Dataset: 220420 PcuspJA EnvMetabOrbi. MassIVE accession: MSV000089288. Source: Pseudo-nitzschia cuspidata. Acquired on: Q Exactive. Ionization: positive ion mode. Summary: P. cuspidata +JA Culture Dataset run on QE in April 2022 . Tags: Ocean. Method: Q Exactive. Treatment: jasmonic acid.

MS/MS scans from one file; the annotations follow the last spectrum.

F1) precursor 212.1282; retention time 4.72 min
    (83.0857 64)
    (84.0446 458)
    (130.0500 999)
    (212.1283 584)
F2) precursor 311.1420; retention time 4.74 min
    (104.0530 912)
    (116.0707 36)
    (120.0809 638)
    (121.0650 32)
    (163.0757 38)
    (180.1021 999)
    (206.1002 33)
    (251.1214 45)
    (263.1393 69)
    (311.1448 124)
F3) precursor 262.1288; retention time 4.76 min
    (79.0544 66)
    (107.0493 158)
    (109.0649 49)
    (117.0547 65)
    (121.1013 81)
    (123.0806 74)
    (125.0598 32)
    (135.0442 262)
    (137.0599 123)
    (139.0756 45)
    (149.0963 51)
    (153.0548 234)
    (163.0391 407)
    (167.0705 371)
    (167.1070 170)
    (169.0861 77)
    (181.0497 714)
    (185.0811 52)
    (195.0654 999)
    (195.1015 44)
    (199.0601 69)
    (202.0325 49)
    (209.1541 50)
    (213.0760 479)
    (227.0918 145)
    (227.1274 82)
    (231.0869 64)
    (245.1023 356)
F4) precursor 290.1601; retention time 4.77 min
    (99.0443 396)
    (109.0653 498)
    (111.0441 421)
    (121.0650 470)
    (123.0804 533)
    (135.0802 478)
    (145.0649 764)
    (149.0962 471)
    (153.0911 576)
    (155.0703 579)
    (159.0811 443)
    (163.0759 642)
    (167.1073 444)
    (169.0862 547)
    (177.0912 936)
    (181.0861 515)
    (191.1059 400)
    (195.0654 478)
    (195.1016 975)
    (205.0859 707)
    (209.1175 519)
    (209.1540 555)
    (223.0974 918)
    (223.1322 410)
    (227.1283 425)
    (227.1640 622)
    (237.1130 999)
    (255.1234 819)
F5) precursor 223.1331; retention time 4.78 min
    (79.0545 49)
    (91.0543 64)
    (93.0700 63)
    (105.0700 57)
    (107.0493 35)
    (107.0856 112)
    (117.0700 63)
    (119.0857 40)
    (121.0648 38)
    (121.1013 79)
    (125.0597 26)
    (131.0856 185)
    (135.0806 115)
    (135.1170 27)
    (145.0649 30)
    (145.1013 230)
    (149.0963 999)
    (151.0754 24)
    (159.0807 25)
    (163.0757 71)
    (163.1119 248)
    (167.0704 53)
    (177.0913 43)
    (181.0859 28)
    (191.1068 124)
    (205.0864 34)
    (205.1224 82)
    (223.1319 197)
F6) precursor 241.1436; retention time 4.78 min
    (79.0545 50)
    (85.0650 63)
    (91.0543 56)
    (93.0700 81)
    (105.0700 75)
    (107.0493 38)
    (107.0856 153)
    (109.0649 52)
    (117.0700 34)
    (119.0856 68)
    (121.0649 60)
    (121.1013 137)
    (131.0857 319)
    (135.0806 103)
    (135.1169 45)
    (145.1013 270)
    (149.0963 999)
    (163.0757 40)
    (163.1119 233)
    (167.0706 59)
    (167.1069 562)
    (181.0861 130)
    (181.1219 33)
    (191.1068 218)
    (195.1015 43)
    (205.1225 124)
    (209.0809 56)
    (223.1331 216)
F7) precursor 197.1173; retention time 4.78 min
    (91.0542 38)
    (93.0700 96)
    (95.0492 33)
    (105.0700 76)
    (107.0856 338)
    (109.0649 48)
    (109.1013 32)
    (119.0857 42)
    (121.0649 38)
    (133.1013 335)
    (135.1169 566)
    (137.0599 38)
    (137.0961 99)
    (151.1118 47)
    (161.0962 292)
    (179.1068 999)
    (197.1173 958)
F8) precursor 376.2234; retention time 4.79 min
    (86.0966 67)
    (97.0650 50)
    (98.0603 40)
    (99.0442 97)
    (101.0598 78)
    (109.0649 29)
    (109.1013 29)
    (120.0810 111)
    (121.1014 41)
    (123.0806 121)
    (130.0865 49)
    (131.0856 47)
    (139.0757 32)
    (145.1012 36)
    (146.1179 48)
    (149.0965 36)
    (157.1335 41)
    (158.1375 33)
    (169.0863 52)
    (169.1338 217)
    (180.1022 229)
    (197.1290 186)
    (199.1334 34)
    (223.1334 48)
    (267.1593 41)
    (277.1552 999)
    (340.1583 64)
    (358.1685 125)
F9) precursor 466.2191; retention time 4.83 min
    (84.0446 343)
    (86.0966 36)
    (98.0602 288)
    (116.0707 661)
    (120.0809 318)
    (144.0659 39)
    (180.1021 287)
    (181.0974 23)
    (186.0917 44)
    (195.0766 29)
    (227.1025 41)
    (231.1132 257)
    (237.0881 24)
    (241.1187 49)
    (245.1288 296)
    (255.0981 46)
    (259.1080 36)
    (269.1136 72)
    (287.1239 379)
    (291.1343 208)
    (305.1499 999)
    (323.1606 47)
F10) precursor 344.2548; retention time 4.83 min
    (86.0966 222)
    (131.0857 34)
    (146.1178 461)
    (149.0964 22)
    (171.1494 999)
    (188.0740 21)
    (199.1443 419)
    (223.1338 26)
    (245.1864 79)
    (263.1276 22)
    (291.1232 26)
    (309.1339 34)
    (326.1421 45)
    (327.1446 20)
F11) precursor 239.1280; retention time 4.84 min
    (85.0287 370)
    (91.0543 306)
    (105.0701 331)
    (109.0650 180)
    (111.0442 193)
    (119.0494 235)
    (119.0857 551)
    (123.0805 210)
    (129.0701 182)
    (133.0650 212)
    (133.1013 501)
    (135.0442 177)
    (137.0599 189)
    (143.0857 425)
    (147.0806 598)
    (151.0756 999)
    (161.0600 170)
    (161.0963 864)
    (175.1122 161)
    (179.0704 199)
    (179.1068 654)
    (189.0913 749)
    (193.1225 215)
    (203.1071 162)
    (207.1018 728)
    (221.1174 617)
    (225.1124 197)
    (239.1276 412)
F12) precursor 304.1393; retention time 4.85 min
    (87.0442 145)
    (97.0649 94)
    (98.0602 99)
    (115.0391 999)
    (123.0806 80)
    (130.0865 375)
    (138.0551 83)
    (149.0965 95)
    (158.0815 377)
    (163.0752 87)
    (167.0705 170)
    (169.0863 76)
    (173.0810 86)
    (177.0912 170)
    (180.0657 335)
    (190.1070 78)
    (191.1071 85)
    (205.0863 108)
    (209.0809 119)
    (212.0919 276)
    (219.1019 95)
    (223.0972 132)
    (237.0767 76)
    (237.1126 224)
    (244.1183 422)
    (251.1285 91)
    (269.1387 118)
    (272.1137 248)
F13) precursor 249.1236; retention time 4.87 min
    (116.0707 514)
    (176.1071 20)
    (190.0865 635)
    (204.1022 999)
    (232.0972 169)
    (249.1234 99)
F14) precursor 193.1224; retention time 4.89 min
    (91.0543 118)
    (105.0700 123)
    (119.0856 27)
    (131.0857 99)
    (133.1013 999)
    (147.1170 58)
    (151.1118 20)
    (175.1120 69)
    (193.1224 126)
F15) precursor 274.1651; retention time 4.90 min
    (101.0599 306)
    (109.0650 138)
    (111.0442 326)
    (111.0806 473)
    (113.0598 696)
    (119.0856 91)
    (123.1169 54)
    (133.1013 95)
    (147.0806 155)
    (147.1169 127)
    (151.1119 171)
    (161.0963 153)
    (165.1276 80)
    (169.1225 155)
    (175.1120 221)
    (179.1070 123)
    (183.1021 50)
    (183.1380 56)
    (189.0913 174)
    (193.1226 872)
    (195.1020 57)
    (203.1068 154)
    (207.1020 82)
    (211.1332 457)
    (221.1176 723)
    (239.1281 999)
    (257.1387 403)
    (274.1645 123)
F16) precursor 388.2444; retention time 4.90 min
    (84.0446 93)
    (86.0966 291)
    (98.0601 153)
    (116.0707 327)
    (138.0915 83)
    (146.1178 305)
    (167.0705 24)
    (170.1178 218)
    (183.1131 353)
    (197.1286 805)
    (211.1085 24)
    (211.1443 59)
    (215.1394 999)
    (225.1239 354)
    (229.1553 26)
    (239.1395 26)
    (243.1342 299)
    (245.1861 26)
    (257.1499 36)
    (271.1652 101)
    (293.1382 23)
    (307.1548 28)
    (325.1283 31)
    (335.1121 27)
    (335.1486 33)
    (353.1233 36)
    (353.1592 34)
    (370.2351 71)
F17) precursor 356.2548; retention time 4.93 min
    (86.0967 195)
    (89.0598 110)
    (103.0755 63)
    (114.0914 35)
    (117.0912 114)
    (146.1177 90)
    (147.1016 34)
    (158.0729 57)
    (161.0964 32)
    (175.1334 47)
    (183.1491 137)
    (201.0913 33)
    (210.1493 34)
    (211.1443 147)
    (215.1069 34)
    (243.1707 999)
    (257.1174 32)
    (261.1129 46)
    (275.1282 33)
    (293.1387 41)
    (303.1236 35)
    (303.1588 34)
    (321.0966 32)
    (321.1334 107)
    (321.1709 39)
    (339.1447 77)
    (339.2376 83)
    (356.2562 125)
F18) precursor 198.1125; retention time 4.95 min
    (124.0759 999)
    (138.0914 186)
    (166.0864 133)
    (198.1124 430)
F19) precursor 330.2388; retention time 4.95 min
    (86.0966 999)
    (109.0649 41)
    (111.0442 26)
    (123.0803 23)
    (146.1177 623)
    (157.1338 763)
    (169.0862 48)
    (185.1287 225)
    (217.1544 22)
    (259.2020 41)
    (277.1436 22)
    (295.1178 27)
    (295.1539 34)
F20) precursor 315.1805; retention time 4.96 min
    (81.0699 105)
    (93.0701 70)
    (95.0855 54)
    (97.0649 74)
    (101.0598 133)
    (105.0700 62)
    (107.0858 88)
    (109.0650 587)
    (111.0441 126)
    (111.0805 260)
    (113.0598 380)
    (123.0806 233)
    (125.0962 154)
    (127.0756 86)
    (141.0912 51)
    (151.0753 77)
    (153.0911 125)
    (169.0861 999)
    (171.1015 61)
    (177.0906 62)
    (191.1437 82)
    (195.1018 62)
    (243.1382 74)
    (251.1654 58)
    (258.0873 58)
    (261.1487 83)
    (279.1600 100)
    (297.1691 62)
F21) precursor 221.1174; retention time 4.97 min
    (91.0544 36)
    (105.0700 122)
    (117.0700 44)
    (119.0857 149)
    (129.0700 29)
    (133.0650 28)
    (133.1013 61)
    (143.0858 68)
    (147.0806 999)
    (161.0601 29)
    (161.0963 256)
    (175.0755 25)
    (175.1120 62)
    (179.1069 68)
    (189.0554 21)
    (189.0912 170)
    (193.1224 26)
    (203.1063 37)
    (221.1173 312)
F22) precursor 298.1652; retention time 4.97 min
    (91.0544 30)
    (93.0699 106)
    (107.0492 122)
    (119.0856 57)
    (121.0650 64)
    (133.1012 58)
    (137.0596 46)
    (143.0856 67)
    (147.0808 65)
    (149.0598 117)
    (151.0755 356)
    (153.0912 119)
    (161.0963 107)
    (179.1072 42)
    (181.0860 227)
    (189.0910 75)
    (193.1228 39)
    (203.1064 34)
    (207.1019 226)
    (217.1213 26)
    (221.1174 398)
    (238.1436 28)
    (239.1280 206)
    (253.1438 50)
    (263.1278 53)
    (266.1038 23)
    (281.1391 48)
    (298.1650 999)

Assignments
F1 (212.1282): The ion is C11H18NO3+. Confidence 0.99.
Chance of each structure for C11H17NO3 [M+H]+: 1-cyclohexyl-5-oxopyrrolidine-2-carboxylic acid, O=C(O)C1CCC(=O)N1C1CCCCC1: 0.10; cyclohexyl (2S)-5-oxopyrrolidine-2-carboxylate, O=C1CCC(C(=O)OC2CCCCC2)N1: 0.06; C=CCCCCOC(=O)C1CCC(=O)N1 (in silico): 0.04; something else: 0.80
Assigned peaks: 83.0857 C6H11+; 84.0446 C4H6NO+; 130.0500 C5H8NO3+; 212.1283 C11H18NO3+ precursor
F2 (311.1420): C15H23N2O3S+; most likely C15H22N2O3S as [M+H]+. No structure assigned.
Chance of each structure for C15H22N2O3S [M+H]+: COC(=O)C(Cc1ccccc1)NC(=O)C(N)CCSC (in silico): 0.22; something else: 0.78
Assigned peaks: 104.0530 C4H10NS+; 120.0809 C8H10N+; 180.1021 C10H14NO2+; 251.1214 C13H19N2OS+; 263.1393 C14H19N2O3+; 311.1448 C15H23N2O3S+ precursor
F3 (262.1288): C11H20NO6+; most likely C11H16O6 as [M+NH4]+. No structure assigned.
Assigned peaks: 79.0544 C6H7+; 107.0493 C7H7O+; 109.0649 C7H9O+; 117.0547 C5H9O3+; 135.0442 C8H7O2+; 137.0599 C8H9O2+; 139.0756 C8H11O2+; 149.0963 C10H13O+; 153.0548 C8H9O3+; 163.0391 C9H7O3+; 167.0705 C9H11O3+; 167.1070 C10H15O2+; 169.0861 C9H13O3+; 181.0497 C9H9O4+; 185.0811 C9H13O4+; 195.0654 C10H11O4+; 199.0601 C9H11O5+; 213.0760 C10H13O5+; 227.0918 C11H15O5+; 231.0869 C10H15O6+; 245.1023 C11H17O6+
F4 (290.1601): Best ion formula, uncertain: C13H24NO6+.
Assigned peaks: 99.0443 C5H7O2+; 109.0653 C7H9O+; 111.0441 C6H7O2+; 121.0650 C8H9O+; 135.0802 C9H11O+; 145.0649 C10H9O+; 149.0962 C10H13O+; 153.0911 C9H13O2+; 155.0703 C8H11O3+; 159.0811 C11H11O+; 163.0759 C10H11O2+; 167.1073 C10H15O2+; 169.0862 C9H13O3+; 177.0912 C11H13O2+; 181.0861 C10H13O3+; 191.1059 C12H15O2+; 195.0654 C10H11O4+; 195.1016 C11H15O3+; 205.0859 C12H13O3+; 209.1175 C12H17O3+; 223.0974 C12H15O4+; 227.1283 C12H19O4+; 237.1130 C13H17O4+; 255.1234 C13H19O5+
F5 (223.1331): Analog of Methyl jasmonate (CCC=CCC1C(=O)CCC1CC(=O)OC); mass difference -2.0157, -H2. (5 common, 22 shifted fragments) That gives C13H18O3 ([M+H]+). Probably two fewer hydrogens (one more ring or double bond); the site is not known. The link is tentative. May be an in-source fragment of F4.
Assigned peaks: 79.0545 C6H7+; 91.0543 C7H7+; 93.0700 C7H9+; 105.0700 C8H9+; 107.0493 C7H7O+; 107.0856 C8H11+; 117.0700 C9H9+; 119.0857 C9H11+; 121.0648 C8H9O+; 145.1013 C11H13+; 149.0963 C10H13O+; 151.0754 C9H11O2+; 163.0757 C10H11O2+; 163.1119 C11H15O+; 167.0704 C9H11O3+; 191.1068 C12H15O2+; 205.1224 C13H17O2+; 223.1319 C13H19O3+ precursor
F6 (241.1436): Level 3: related to the [M+H]+ ion of 12-hydroxyjasmonic acid, O=C(O)CC1CCC(=O)C1CC=CCCO, with +CH2 (+14.0157 Da). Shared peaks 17, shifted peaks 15. That gives C13H20O4 ([M+H]+). The scaffold is a hypothesis.
Assigned peaks: 79.0545 C6H7+; 85.0650 C5H9O+; 91.0543 C7H7+; 93.0700 C7H9+; 105.0700 C8H9+; 107.0493 C7H7O+; 107.0856 C8H11+; 109.0649 C7H9O+; 117.0700 C9H9+; 119.0856 C9H11+; 121.0649 C8H9O+; 135.0806 C9H11O+; 135.1169 C10H15+; 145.1013 C11H13+; 149.0963 C10H13O+; 163.0757 C10H11O2+; 163.1119 C11H15O+; 167.0706 C9H11O3+; 167.1069 C10H15O2+; 181.0861 C10H13O3+; 181.1219 C11H17O2+; 191.1068 C12H15O2+; 205.1225 C13H17O2+; 223.1331 C13H19O3+
F7 (197.1173): C11H16O3, seen as [M+H]+. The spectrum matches Loliolide, OC1CC(C)(C)C2=CC(=O)OC2(C)C1 (MSI level 2).
Assigned peaks: 91.0542 C7H7+; 93.0700 C7H9+; 95.0492 C6H7O+; 105.0700 C8H9+; 107.0856 C8H11+; 109.0649 C7H9O+; 109.1013 C8H13+; 119.0857 C9H11+; 121.0649 C8H9O+; 135.1169 C10H15+; 137.0599 C8H9O2+; 137.0961 C9H13O+; 151.1118 C10H15O+; 161.0962 C11H13O+; 179.1068 C11H15O2+; 197.1173 C11H17O3+ precursor
F8 (376.2234): C20H30N3O4+; most likely C20H29N3O4 as [M+H]+. No structure assigned. Confidence 0.98.
Chance of each structure for C20H29N3O4 [M+H]+: COC(=O)C(Cc1ccccc1)NC(=O)C1CCCN1C(=O)C(N)C(C)C (in silico): 0.10; something else: 0.90
Assigned peaks: 86.0966 C5H12N+; 97.0650 C6H9O+; 98.0603 C5H8NO+; 99.0442 C5H7O2+; 101.0598 C5H9O2+; 120.0810 C8H10N+; 130.0865 C6H12NO2+; 146.1179 C7H16NO2+; 157.1335 C8H17N2O+; 169.0863 C9H13O3+; 169.1338 C9H17N2O+; 180.1022 C10H14NO2+; 197.1290 C10H17N2O2+; 223.1334 C13H19O3+; 267.1593 C15H23O4+; 277.1552 C15H21N2O3+
F9 (466.2191): C22H32N3O8+; most likely C22H31N3O8 as [M+H]+. No structure assigned. Confidence 0.99.
Assigned peaks: 84.0446 C4H6NO+; 98.0602 C5H8NO+; 116.0707 C5H10NO2+; 120.0809 C8H10N+; 180.1021 C10H14NO2+; 186.0917 C12H12NO+; 227.1025 C10H15N2O4+; 231.1132 C13H15N2O2+; 241.1187 C11H17N2O4+; 245.1288 C14H17N2O2+; 255.0981 C11H15N2O5+; 269.1136 C12H17N2O5+; 287.1239 C12H19N2O6+; 291.1343 C15H19N2O4+; 305.1499 C16H21N2O4+; 323.1606 C16H23N2O5+
F10 (344.2548): C17H34N3O4+; most likely C17H33N3O4 as [M+H]+. No structure assigned. Confidence 0.96.
Assigned peaks: 86.0966 C5H12N+; 146.1178 C7H16NO2+; 171.1494 C9H19N2O+; 199.1443 C10H19N2O2+; 245.1864 C12H25N2O3+
F11 (239.1280): The ion is C13H19O4+. Co-elutes with F15, which gives this ion as a fragment: possibly formed in the source.
Assigned peaks: 85.0287 C4H5O2+; 91.0543 C7H7+; 105.0701 C8H9+; 109.0650 C7H9O+; 111.0442 C6H7O2+; 119.0494 C8H7O+; 119.0857 C9H11+; 129.0701 C10H9+; 133.0650 C9H9O+; 135.0442 C8H7O2+; 137.0599 C8H9O2+; 143.0857 C11H11+; 147.0806 C10H11O+; 151.0756 C9H11O2+; 161.0600 C10H9O2+; 161.0963 C11H13O+; 175.1122 C12H15O+; 179.0704 C10H11O3+; 179.1068 C11H15O2+; 189.0913 C12H13O2+; 193.1225 C12H17O2+; 203.1071 C13H15O2+; 207.1018 C12H15O3+; 221.1174 C13H17O3+; 225.1124 C12H17O4+; 239.1276 C13H19O4+ precursor
F12 (304.1393): C13H22NO7+; most likely C13H21NO7 as [M+H]+. No structure assigned. Confidence 0.93.
Assigned peaks: 87.0442 C4H7O2+; 97.0649 C6H9O+; 98.0602 C5H8NO+; 115.0391 C5H7O3+; 130.0865 C6H12NO2+; 138.0551 C7H8NO2+; 149.0965 C10H13O+; 158.0815 C7H12NO3+; 163.0752 C10H11O2+; 167.0705 C9H11O3+; 169.0863 C9H13O3+; 173.0810 C8H13O4+; 177.0912 C11H13O2+; 190.1070 C8H16NO4+; 191.1071 C12H15O2+; 205.0863 C12H13O3+; 209.0809 C11H13O4+; 212.0919 C10H14NO4+; 223.0972 C12H15O4+; 237.0767 C12H13O5+; 244.1183 C11H18NO5+; 272.1137 C12H18NO6+
F13 (249.1236): C13H17N2O3+; most likely C13H16N2O3 as [M+H]+. No structure assigned.
Chance of each structure for C13H16N2O3 [M+H]+: 2-(5-methoxy-1,3-dimethyl-2-oxoindol-3-yl)acetamide, COc1ccc2c(c1)C(C)(CC(N)=O)C(=O)N2C: 0.30; something else: 0.70
Assigned peaks: 116.0707 C5H10NO2+; 190.0865 C11H12NO2+; 204.1022 C12H14NO2+; 232.0972 C13H14NO3+; 249.1234 C13H17N2O3+ precursor
F14 (193.1224): The ion is C12H17O2+.
Assigned peaks: 91.0543 C7H7+; 105.0700 C8H9+; 147.1170 C11H15+; 175.1120 C12H15O+; 193.1224 C12H17O2+ precursor
F15 (274.1651): The ion is C13H24NO5+.
Assigned peaks: 101.0599 C5H9O2+; 109.0650 C7H9O+; 111.0442 C6H7O2+; 111.0806 C7H11O+; 113.0598 C6H9O2+; 119.0856 C9H11+; 123.1169 C9H15+; 147.0806 C10H11O+; 147.1169 C11H15+; 151.1119 C10H15O+; 161.0963 C11H13O+; 165.1276 C11H17O+; 169.1225 C10H17O2+; 175.1120 C12H15O+; 179.1070 C11H15O2+; 183.1021 C10H15O3+; 183.1380 C11H19O2+; 189.0913 C12H13O2+; 193.1226 C12H17O2+; 195.1020 C11H15O3+; 203.1068 C13H15O2+; 207.1020 C12H15O3+; 211.1332 C12H19O3+; 221.1176 C13H17O3+; 239.1281 C13H19O4+; 257.1387 C13H21O5+; 274.1645 C13H24NO5+ precursor
F16 (388.2444): C18H34N3O6+; most likely C18H33N3O6 as [M+H]+. No structure assigned.
Assigned peaks: 84.0446 C4H6NO+; 86.0966 C5H12N+; 98.0601 C5H8NO+; 116.0707 C5H10NO2+; 138.0915 C8H12NO+; 146.1178 C7H16NO2+; 170.1178 C9H16NO2+; 183.1131 C9H15N2O2+; 197.1286 C10H17N2O2+; 211.1443 C11H19N2O2+; 215.1394 C10H19N2O3+; 225.1239 C11H17N2O3+; 243.1342 C11H19N2O4+; 271.1652 C13H23N2O4+; 370.2351 C18H32N3O5+
F17 (356.2548): C18H34N3O4+; most likely C18H33N3O4 as [M+H]+. No structure assigned.
Assigned peaks: 86.0967 C5H12N+; 103.0755 C5H11O2+; 117.0912 C6H13O2+; 146.1177 C7H16NO2+; 175.1334 C9H19O3+; 183.1491 C10H19N2O+; 211.1443 C11H19N2O2+; 243.1707 C12H23N2O3+; 356.2562 C18H34N3O4+ precursor
F18 (198.1125): C10H16NO3+; most likely C10H15NO3 as [M+H]+. No structure assigned.
Assigned peaks: 124.0759 C7H10NO+; 138.0914 C8H12NO+; 166.0864 C9H12NO2+; 198.1124 C10H16NO3+ precursor
F19 (330.2388): C16H32N3O4+; most likely C16H31N3O4 as [M+H]+. No structure assigned.
Assigned peaks: 86.0966 C5H12N+; 109.0649 C7H9O+; 146.1177 C7H16NO2+; 157.1338 C8H17N2O+; 169.0862 C9H13O3+; 185.1287 C9H17N2O2+; 259.2020 C13H27N2O3+
F20 (315.1805): The ion is C16H27O6+.
Assigned peaks: 81.0699 C6H9+; 93.0701 C7H9+; 95.0855 C7H11+; 97.0649 C6H9O+; 101.0598 C5H9O2+; 105.0700 C8H9+; 107.0858 C8H11+; 109.0650 C7H9O+; 111.0441 C6H7O2+; 111.0805 C7H11O+; 113.0598 C6H9O2+; 125.0962 C8H13O+; 127.0756 C7H11O2+; 141.0912 C8H13O2+; 151.0753 C9H11O2+; 153.0911 C9H13O2+; 169.0861 C9H13O3+; 171.1015 C9H15O3+; 191.1437 C13H19O+; 195.1018 C11H15O3+; 243.1382 C16H19O2+; 251.1654 C15H23O3+; 261.1487 C16H21O3+; 279.1600 C16H23O4+; 297.1691 C16H25O5+
F21 (221.1174): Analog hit: Methyl jasmonate | CCC=CCC1C(=O)CCC1CC(=O)OC | [M+H-H2O]+ | delta +13.9793 | +O -H2. (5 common, 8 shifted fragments) Ion formula C13H17O3+. Likely change: CH2 oxidized to a carbonyl. Treat the relationship as a lead only. Co-elutes with F22, which gives this ion as a fragment: possibly formed in the source.
Assigned peaks: 91.0544 C7H7+; 105.0700 C8H9+; 119.0857 C9H11+; 129.0700 C10H9+; 133.0650 C9H9O+; 147.0806 C10H11O+; 161.0963 C11H13O+; 175.1120 C12H15O+; 179.1069 C11H15O2+; 189.0912 C12H13O2+; 203.1063 C13H15O2+; 221.1173 C13H17O3+ precursor
F22 (298.1652): The ion is C15H24NO5+. Confidence 1.00.
Assigned peaks: 91.0544 C7H7+; 93.0699 C7H9+; 107.0492 C7H7O+; 119.0856 C9H11+; 121.0650 C8H9O+; 137.0596 C8H9O2+; 143.0856 C11H11+; 147.0808 C10H11O+; 149.0598 C9H9O2+; 151.0755 C9H11O2+; 153.0912 C9H13O2+; 161.0963 C11H13O+; 179.1072 C11H15O2+; 181.0860 C10H13O3+; 189.0910 C12H13O2+; 193.1228 C12H17O2+; 203.1064 C13H15O2+; 207.1019 C12H15O3+; 221.1174 C13H17O3+; 238.1436 C13H20NO3+; 239.1280 C13H19O4+; 253.1438 C14H21O4+; 263.1278 C15H19O4+; 281.1391 C15H21O5+; 298.1650 C15H24NO5+ precursor
